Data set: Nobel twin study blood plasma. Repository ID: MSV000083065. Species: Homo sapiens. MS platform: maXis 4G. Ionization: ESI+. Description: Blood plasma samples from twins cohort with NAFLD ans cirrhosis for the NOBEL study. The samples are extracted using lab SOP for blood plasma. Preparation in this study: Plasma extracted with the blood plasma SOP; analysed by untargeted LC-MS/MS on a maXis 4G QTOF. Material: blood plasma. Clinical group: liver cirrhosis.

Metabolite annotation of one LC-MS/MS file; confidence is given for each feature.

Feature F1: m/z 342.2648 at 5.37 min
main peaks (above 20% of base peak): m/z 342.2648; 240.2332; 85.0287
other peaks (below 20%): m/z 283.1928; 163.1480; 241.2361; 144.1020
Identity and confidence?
Lipid: CAR 12:1 (C19H35NO4, [M+H]+).
Peak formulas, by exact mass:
85.0287 = C4H5O2+
144.1020 = C7H14NO2+
163.1480 = C12H19+
240.2332 = C15H30NO+
283.1928 = C16H27O4+ loss of C3H9N
342.2648 = C19H36NO4+ (precursor)

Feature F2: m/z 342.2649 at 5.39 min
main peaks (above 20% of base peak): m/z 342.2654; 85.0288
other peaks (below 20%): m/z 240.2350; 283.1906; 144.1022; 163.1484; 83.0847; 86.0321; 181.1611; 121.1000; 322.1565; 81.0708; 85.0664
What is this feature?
acylcarnitine; CAR 12:1; C19H35NO4; [M+H]+.
Peak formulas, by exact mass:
81.0708 = C6H9+
85.0288 = C4H5O2+
144.1022 = C7H14NO2+
163.1484 = C12H19+
283.1906 = C16H27O4+ loss of C3H9N
342.2654 = C19H36NO4+ (precursor)

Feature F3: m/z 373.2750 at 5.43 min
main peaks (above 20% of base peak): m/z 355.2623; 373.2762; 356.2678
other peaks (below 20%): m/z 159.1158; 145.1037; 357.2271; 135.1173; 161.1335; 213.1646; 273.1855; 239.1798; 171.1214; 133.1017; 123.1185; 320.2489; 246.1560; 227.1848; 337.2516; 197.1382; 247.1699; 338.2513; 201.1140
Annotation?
Composition C24H37O3+; not identified further. Confidence 1.00.
Peak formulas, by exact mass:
133.1017 = C10H13+
135.1173 = C10H15+
161.1335 = C12H17+
213.1646 = C16H21+
239.1798 = C18H23+
247.1699 = C16H23O2+
273.1855 = C18H25O2+
337.2516 = C24H33O+ loss of 2 H2O
355.2623 = C24H35O2+ loss of H2O
373.2762 = C24H37O3+ (precursor)

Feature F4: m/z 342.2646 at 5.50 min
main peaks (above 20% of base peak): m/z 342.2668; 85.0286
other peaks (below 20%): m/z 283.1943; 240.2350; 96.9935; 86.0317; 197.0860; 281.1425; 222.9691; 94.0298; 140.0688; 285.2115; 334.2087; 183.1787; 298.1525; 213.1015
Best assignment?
Composition C19H36NO4+; not identified further. Confidence 0.98.
Peak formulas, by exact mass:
85.0286 = C4H5O2+
94.0298 = C5H4NO+
342.2668 = C19H36NO4+ (precursor)

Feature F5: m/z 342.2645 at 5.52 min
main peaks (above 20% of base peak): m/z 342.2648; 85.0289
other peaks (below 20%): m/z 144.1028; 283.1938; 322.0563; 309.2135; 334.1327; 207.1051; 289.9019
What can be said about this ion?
Composition C19H36NO4+; not identified further. Class: Fatty Acyls. Confidence 0.92.
Peak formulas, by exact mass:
85.0289 = C4H5O2+
144.1028 = C7H14NO2+
342.2648 = C19H36NO4+ (precursor)

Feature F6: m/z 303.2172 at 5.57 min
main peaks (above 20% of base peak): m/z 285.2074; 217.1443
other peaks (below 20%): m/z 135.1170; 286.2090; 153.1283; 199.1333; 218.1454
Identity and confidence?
Likely formula C16H30O5 ([M+H]+, ion C16H31O5+). Confidence 0.96.
Chance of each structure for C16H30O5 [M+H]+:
CC(C)(CO)COC(=O)CCCCCCCCCC(=O)O (in silico) 0.18
something else 0.82
Peak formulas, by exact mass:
135.1170 = C10H15+
153.1283 = C10H17O+
199.1333 = C11H19O3+
217.1443 = C11H21O4+ loss of C5H10O
285.2074 = C16H29O4+ loss of H2O

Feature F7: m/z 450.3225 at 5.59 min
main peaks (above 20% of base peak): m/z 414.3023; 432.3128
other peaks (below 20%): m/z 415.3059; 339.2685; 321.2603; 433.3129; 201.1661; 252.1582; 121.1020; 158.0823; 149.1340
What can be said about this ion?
Level 2: Glycoursodeoxycholic acid | C26H43NO5 | [M+H]+ | CC(CCC(=O)NCC(=O)O)C1CCC2C3C(O)CC4CC(O)CCC4(C)C3CCC12C.
Peak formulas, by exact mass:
121.1020 = C9H13+
158.0823 = C7H12NO3+
321.2603 = C24H33+
339.2685 = C24H35O+
414.3023 = C26H40NO3+ loss of 2 H2O
432.3128 = C26H42NO4+ loss of H2O

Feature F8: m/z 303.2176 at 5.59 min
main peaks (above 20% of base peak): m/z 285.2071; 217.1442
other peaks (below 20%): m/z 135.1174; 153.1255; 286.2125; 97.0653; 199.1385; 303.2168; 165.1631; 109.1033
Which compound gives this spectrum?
Likely formula C16H30O5 ([M+H]+, ion C16H31O5+). Confidence 0.94.
Chance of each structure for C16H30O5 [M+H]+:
CC(C)(CO)COC(=O)CCCCCCCCCC(=O)O (in silico) 0.12
12-(4-hydroxybutoxy)-12-oxododecanoic acid, O=C(O)CCCCCCCCCCC(=O)OCCCCO 0.04
something else 0.84
Peak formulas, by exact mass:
97.0653 = C6H9O+
135.1174 = C10H15+
217.1442 = C11H21O4+ loss of C5H10O
285.2071 = C16H29O4+ loss of H2O
303.2168 = C16H31O5+ (precursor)

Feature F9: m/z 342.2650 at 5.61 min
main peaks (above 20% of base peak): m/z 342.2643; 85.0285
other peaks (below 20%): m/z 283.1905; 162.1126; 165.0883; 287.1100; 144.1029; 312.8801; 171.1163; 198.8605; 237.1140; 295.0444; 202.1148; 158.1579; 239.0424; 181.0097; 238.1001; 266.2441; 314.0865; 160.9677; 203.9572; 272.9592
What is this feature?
CAR 12:1, C19H35NO4, [M+H]+; acylcarnitine by its class-specific fragments.
Peak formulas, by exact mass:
85.0285 = C4H5O2+
144.1029 = C7H14NO2+
162.1126 = C7H16NO3+
283.1905 = C16H27O4+ loss of C3H9N
342.2643 = C19H36NO4+ (precursor)

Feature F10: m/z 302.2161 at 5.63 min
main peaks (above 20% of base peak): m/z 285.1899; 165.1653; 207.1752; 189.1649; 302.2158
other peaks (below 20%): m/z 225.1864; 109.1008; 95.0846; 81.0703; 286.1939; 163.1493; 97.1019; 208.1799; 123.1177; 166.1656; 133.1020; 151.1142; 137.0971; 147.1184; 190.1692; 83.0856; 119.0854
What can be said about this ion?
Composition C16H32NO2S+; not identified further. Class: Fatty Acyls. Confidence 0.97.
Peak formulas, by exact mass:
81.0703 = C6H9+
83.0856 = C6H11+
97.1019 = C7H13+
109.1008 = C8H13+
119.0854 = C9H11+
123.1177 = C9H15+
133.1020 = C10H13+
137.0971 = C9H13O+
163.1493 = C12H19+
189.1649 = C14H21+
207.1752 = C14H23O+ loss of C2H9NOS
225.1864 = C14H25O2+ loss of C2H7NS
285.1899 = C16H29O2S+ loss of NH3
302.2158 = C16H32NO2S+ (precursor)

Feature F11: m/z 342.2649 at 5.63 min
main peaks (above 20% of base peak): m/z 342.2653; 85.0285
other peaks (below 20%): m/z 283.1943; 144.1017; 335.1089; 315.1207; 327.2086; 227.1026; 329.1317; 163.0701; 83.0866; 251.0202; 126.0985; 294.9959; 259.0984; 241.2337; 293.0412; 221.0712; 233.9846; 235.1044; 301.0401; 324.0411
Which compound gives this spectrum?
Composition C19H36NO4+; not identified further. Class: Fatty Acyls. Confidence 0.92.
Peak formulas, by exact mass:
83.0866 = C6H11+
85.0285 = C4H5O2+
144.1017 = C7H14NO2+
342.2653 = C19H36NO4+ (precursor)

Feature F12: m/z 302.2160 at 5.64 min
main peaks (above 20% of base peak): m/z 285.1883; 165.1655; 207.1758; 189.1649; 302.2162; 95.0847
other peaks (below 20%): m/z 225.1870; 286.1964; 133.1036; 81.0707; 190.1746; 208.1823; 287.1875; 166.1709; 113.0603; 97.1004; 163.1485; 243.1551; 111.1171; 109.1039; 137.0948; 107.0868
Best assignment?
Composition C16H32NO2S+; not identified further. Confidence 0.97.
Peak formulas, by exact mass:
81.0707 = C6H9+
107.0868 = C8H11+
111.1171 = C8H15+
113.0603 = C6H9O2+
163.1485 = C12H19+
189.1649 = C14H21+
207.1758 = C14H23O+ loss of C2H9NOS
285.1883 = C16H29O2S+ loss of NH3
302.2162 = C16H32NO2S+ (precursor)

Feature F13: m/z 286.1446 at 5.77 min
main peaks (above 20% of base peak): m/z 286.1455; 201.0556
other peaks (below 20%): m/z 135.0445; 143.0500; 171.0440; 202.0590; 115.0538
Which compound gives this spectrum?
Piperine, C17H19NO3, [M+H]+, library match (level 2). SMILES c12ccc(C=CC=CC(=O)N3CCCCC3)cc1OCO2.
Peak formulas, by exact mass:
115.0538 = C9H7+
135.0445 = C8H7O2+
143.0500 = C10H7O+
171.0440 = C11H7O2+
201.0556 = C12H9O3+ loss of C5H11N
286.1455 = C17H20NO3+ (precursor)

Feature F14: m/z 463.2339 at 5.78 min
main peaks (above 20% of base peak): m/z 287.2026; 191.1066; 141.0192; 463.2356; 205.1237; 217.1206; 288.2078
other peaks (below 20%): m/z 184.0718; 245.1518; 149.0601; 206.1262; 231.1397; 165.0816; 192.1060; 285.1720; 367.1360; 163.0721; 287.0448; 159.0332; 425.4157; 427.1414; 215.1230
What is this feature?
Composition C25H35O8+; not identified further. Confidence 0.97.
Peak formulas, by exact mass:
141.0192 = C6H5O4+
149.0601 = C9H9O2+
191.1066 = C12H15O2+
205.1237 = C13H17O2+
231.1397 = C15H19O2+
285.1720 = C15H25O5+
287.2026 = C19H27O2+
463.2356 = C25H35O8+ (precursor)

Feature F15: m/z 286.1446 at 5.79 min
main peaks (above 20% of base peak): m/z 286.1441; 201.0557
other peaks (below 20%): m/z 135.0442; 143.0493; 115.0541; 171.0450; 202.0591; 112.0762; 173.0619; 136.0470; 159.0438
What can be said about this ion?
Piperine, C17H19NO3, [M+H]+, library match (level 2). SMILES C1CCCCN1C(=O)C=CC=Cc1ccc2c(c1)OCO2.
Peak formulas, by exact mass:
112.0762 = C6H10NO+
115.0541 = C9H7+
135.0442 = C8H7O2+
143.0493 = C10H7O+
159.0438 = C10H7O2+
171.0450 = C11H7O2+
201.0557 = C12H9O3+ loss of C5H11N
286.1441 = C17H20NO3+ (precursor)

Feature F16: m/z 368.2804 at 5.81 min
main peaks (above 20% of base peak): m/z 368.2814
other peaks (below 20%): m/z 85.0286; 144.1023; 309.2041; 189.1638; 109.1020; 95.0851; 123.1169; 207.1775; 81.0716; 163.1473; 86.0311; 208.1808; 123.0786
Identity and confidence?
Composition C21H38NO4+; not identified further. Class: Fatty Acyls. Confidence 1.00.
Peak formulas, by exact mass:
85.0286 = C4H5O2+
95.0851 = C7H11+
109.1020 = C8H13+
123.1169 = C9H15+
144.1023 = C7H14NO2+
189.1638 = C14H21+
368.2814 = C21H38NO4+ (precursor)

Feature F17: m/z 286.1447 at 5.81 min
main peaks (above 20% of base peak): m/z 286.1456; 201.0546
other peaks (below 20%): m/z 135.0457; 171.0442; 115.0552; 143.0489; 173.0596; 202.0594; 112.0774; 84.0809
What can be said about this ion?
Neutral formula C17H19NO3 ([M+H]+); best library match Piperine, SMILES c1cc(C=CC=CC(=O)N2CCCCC2)cc2c1OCO2.
Peak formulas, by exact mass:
84.0809 = C5H10N+ tetrahydropyridinium (piperidine type)
115.0552 = C9H7+
143.0489 = C10H7O+
171.0442 = C11H7O2+
173.0596 = C11H9O2+
201.0546 = C12H9O3+ loss of C5H11N
286.1456 = C17H20NO3+ (precursor)

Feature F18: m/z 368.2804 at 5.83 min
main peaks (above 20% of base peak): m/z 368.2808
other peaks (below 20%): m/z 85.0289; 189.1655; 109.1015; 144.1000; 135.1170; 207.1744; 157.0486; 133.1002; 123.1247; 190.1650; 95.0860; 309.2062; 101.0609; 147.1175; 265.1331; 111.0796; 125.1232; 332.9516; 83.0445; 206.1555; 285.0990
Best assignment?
Composition C21H38NO4+; not identified further. Class: Fatty Acyls. Confidence 0.97.
Peak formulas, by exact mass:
85.0289 = C4H5O2+
95.0860 = C7H11+
101.0609 = C5H9O2+
109.1015 = C8H13+
135.1170 = C10H15+
147.1175 = C11H15+
189.1655 = C14H21+
206.1555 = C13H20NO+
207.1744 = C14H23O+
309.2062 = C18H29O4+ loss of C3H9N
368.2808 = C21H38NO4+ (precursor)

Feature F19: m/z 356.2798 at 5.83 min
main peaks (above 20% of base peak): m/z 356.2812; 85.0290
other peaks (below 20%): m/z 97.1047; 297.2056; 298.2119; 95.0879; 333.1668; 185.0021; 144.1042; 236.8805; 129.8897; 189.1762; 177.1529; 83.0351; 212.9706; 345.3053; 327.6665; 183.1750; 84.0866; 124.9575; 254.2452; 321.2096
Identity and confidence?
Composition C20H38NO4+; not identified further. Confidence 0.98.
Peak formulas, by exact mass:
85.0290 = C4H5O2+
183.1750 = C12H23O+
297.2056 = C17H29O4+ loss of C3H9N
356.2812 = C20H38NO4+ (precursor)

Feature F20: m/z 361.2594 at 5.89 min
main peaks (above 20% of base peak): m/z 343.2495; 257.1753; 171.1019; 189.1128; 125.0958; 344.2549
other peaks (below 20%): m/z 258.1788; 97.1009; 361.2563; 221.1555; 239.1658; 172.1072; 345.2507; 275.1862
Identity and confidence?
Likely formula C19H36O6 ([M+H]+, ion C19H37O6+). Confidence 0.96.
Chance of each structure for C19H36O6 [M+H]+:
CC(C)(CO)COC(=O)CCCCCCCC(=O)OCC(C)(C)CO (in silico) 0.08
bis(5-hydroxypentyl) nonanedioate, O=C(CCCCCCCC(=O)OCCCCCO)OCCCCCO 0.07
something else 0.85
Peak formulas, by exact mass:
97.1009 = C7H13+
125.0958 = C8H13O+
171.1019 = C9H15O3+
189.1128 = C9H17O4+
257.1753 = C14H25O4+
275.1862 = C14H27O5+ loss of C5H10O
343.2495 = C19H35O5+ loss of H2O
361.2563 = C19H37O6+ (precursor)
